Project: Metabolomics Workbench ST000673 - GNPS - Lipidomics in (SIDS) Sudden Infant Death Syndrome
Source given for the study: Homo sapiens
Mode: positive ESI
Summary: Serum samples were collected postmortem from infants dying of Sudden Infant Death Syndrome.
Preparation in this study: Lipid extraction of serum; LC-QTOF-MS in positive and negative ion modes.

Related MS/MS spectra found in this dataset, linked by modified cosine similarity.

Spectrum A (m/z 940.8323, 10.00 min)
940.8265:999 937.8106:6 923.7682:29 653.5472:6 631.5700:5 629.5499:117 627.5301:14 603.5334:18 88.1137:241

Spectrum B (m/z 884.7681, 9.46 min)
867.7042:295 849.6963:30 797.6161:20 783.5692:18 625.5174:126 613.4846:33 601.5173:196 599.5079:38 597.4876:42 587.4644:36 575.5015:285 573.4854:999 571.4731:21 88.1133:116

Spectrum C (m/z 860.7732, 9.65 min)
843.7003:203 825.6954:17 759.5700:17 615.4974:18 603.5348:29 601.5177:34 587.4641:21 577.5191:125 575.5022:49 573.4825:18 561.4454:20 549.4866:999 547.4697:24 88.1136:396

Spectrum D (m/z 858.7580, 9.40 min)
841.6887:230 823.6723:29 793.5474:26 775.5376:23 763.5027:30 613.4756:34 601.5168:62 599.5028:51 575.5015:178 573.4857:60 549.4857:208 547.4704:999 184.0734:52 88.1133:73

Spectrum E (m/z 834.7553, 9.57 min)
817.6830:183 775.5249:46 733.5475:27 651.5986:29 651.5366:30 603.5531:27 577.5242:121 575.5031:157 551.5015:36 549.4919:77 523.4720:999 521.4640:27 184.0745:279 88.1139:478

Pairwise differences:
B = C +C2 (23.9949)
C = D +H2 (2.0152)
A = C +C6H8 (80.0591)
C = E +C2H2 (26.0179)

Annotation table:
C: Fragments: 577.5191 C37H69O4+, 575.5022 C37H67O4+, 549.4866 C35H65O4+. Ion C54H102NO6+, likely [M+NH4]+ of C54H98O6; structure open. Class: Glycerolipids. Confidence 0.94.
B: Assigned ions: 625.5174 C41H69O4+, 601.5173 C39H69O4+, 575.5015 C37H67O4+, 573.4854 C37H65O4+. Composition C56H102NO6+; not identified further. Class: Glycerolipids. Confidence 0.99.
D: Ion C54H100NO6+, likely [M+NH4]+ of C54H96O6; structure open. Class: Glycerolipids.
A: Main product ions: 629.5499 C41H73O4+, 603.5334 C39H71O4+. Level 4: C60H110NO6+.
E: Composition C52H100NO6+; not identified further. Class: Glycerolipids. Confidence 0.95.
